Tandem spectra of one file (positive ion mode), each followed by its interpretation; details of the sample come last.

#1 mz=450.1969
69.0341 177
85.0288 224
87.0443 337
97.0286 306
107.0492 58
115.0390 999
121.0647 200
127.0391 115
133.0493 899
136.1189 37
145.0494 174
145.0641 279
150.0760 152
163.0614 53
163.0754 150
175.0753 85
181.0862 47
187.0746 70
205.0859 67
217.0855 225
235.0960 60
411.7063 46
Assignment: osmanthuside H, OCC1(O)COC(OCC2OC(OCCc3ccc(O)cc3)C(O)C(O)C2O)C1O or a close isomer (C19H28O11, [M+NH4]+). Likely class: Phenols. Estimated probability 0.92. Observed at 2.8 min.

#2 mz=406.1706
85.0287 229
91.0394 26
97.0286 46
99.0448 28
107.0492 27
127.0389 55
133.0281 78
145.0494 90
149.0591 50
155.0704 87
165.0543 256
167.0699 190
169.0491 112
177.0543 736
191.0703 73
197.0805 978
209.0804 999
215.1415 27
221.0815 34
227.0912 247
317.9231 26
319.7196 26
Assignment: Ion C17H28NO10+, likely [M+NH4]+ of C17H24O10; structure open. Estimated probability 0.99. Observed at 2.8 min.
Candidates for C17H24O10 [M+NH4]+, with the chance of each: COc1cc(C2OC3C(OC2CO)OC(CO)C(O)C3O)cc(OC)c1O (7%) | COc1ccc(C2OC3C(OC2CO)OC(CO)C(O)C3O)c(OC)c1O (6%) | none of these (87%)

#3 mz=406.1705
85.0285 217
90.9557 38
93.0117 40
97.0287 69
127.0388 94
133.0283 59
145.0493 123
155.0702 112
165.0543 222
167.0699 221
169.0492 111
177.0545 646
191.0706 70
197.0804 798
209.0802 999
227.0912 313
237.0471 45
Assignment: Ion C17H28NO10+, likely [M+NH4]+ of C17H24O10; structure open. Estimated probability 0.98. Observed at 2.9 min.
Candidates for C17H24O10 [M+NH4]+, with the chance of each: COc1cc(C2OC3C(OC2CO)OC(CO)C(O)C3O)cc(OC)c1O (7%) | COc1ccc(C2OC3C(OC2CO)OC(CO)C(O)C3O)c(OC)c1O (6%) | none of these (87%)

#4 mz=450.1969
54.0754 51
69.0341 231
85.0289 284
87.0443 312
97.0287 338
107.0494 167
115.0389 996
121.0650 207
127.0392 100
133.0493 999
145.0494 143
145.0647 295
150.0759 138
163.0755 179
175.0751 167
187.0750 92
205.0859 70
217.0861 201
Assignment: osmanthuside H, OCC1(O)COC(OCC2OC(OCCc3ccc(O)cc3)C(O)C(O)C2O)C1O or a close isomer (C19H28O11, [M+NH4]+). Likely class: Phenols. Estimated probability 0.92. Observed at 2.9 min.

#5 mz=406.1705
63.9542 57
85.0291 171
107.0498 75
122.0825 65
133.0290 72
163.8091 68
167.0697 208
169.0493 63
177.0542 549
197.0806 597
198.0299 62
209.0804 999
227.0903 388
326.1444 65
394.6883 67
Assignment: Ion C17H28NO10+, likely [M+NH4]+ of C17H24O10; structure open. Estimated probability 0.95. Observed at 2.9 min.
Candidates for C17H24O10 [M+NH4]+, with the chance of each: COc1cc(C2OC3C(OC2CO)OC(CO)C(O)C3O)cc(OC)c1O (6%) | COc1ccc(C2OC3C(OC2CO)OC(CO)C(O)C3O)c(OC)c1O (6%) | none of these (88%)

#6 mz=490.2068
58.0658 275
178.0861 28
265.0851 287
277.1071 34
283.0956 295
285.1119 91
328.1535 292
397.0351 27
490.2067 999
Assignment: Assigned ions: 328.1535 C19H22NO4+, 283.0956 C17H15O4+. The ion is C25H32NO9+. Estimated probability 0.95. Observed at 2.9 min.

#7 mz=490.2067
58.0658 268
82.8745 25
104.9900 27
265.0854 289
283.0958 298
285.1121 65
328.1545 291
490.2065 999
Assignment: The ion is C25H32NO9+. Estimated probability 0.95. Observed at 2.9 min.

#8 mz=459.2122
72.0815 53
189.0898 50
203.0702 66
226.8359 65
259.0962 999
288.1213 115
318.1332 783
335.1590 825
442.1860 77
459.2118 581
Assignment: Ion C24H31N2O7+, likely [M+H]+ of C24H30N2O7; structure open. Estimated probability 0.94. Observed at 2.9 min.

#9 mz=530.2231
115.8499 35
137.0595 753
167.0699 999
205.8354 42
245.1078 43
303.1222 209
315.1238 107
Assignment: Fragment formulas: 167.0699 C9H11O3+, 137.0595 C8H9O2+. Ion C24H36NO12+, likely [M+NH4]+ of C24H32O12; structure open. Estimated probability 0.98. Observed at 2.9 min.

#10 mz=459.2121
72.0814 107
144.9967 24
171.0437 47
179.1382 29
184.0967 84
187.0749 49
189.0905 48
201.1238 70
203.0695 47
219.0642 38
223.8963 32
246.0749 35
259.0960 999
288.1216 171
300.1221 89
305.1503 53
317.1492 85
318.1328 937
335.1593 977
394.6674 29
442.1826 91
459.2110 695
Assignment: Ion C24H31N2O7+, likely [M+H]+ of C24H30N2O7; structure open. Estimated probability 0.94. Observed at 3.0 min.

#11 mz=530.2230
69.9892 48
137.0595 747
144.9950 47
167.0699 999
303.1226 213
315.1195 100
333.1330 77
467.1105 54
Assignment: Main product ions: 333.1330 C18H21O6+, 303.1226 C17H19O5+, 167.0699 C9H11O3+, 137.0595 C8H9O2+. Ion C24H36NO12+, likely [M+NH4]+ of C24H32O12; structure open. Estimated probability 0.98. Observed at 3.0 min.

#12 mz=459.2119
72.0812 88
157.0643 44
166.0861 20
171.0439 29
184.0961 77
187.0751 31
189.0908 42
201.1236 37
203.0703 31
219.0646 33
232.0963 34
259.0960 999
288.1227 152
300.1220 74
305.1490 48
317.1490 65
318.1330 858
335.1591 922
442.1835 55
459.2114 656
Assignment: Ion C24H31N2O7+, likely [M+H]+ of C24H30N2O7; structure open. Estimated probability 0.94. Observed at 3.0 min.

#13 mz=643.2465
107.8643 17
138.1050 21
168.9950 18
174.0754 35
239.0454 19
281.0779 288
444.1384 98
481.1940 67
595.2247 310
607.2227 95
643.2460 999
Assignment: No annotation. Observed at 3.0 min.

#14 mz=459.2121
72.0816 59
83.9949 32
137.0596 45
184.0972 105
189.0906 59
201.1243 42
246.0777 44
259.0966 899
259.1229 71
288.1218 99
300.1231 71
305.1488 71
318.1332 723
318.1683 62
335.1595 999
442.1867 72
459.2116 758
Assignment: The ion is C24H31N2O7+. Estimated probability 1.00. Observed at 3.0 min.

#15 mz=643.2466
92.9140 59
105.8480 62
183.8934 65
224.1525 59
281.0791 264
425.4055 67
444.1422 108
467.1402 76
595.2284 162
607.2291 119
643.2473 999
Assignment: Unassigned. Observed at 3.0 min.

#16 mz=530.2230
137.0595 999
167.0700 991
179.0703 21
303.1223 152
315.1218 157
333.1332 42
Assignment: Ion C24H36NO12+, likely [M+NH4]+ of C24H32O12; structure open. Estimated probability 0.99. Observed at 3.1 min.

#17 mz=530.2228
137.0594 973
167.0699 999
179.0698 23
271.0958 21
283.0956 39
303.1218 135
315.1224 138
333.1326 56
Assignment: Ion C24H36NO12+, likely [M+NH4]+ of C24H32O12; structure open. Estimated probability 0.99. Observed at 3.1 min.

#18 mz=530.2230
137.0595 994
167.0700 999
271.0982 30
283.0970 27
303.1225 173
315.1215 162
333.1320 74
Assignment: Fragment formulas: 167.0700 C9H11O3+, 137.0595 C8H9O2+. Ion C24H36NO12+, likely [M+NH4]+ of C24H32O12; structure open. Estimated probability 0.99. Observed at 3.1 min.

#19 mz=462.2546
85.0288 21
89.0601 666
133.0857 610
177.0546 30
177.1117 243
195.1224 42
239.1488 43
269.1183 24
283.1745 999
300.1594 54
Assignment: Ion C18H40NO12+, likely [M+NH4]+ of C18H36O12; structure open. Estimated probability 0.98. Observed at 3.1 min.
Candidates for C18H36O12 [M+NH4]+, with the chance of each: OCCOCCOCCOCCOCCOCCOC1OC(CO)C(O)C(O)C1O (in silico) (20%) | none of these (80%)

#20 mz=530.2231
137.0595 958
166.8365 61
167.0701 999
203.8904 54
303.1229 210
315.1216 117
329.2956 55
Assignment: Ion C24H36NO12+, likely [M+NH4]+ of C24H32O12; structure open. Estimated probability 0.98. Observed at 3.1 min.

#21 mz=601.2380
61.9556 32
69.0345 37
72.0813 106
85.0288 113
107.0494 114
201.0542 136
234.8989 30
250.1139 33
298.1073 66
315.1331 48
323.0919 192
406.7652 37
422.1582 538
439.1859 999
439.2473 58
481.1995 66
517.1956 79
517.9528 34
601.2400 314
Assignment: The ion is C30H37N2O11+. Another ion of the same compound would help confirm this. Estimated probability 0.93. Observed at 3.2 min.

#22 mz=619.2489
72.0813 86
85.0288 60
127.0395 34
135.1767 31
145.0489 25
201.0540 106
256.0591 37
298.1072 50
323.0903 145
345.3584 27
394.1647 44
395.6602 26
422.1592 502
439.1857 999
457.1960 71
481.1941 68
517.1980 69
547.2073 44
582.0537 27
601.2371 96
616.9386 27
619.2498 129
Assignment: Ion C30H39N2O12+, likely [M+H]+ of C30H38N2O12; structure open. Estimated probability 0.95. Observed at 3.2 min.

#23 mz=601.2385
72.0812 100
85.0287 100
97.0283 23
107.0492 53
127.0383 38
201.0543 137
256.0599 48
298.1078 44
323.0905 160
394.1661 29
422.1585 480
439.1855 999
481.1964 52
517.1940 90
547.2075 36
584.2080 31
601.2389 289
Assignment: The ion is C30H37N2O11+. Another ion of the same compound would help confirm this. Estimated probability 0.95. Observed at 3.2 min.

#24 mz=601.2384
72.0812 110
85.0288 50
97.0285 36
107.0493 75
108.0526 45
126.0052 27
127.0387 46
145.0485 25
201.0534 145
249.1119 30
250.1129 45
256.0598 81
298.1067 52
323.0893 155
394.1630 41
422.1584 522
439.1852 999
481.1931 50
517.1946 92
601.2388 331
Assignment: The ion is C30H37N2O11+. Another ion of the same compound would help confirm this. Estimated probability 0.92. Observed at 3.2 min.

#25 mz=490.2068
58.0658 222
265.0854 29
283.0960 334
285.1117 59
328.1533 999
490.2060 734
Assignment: Peaks explained: 328.1533 C19H22NO4+, 285.1117 C17H17O4+, 283.0960 C17H15O4+, 58.0658 C3H8N+. The ion is C25H32NO9+. Estimated probability 0.95. Observed at 3.2 min.

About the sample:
Sample origin: Nandina domestica
Acquired on: Orbitrap Fusion
Setting: botanical garden, adult live plants
Material: stem
Dataset: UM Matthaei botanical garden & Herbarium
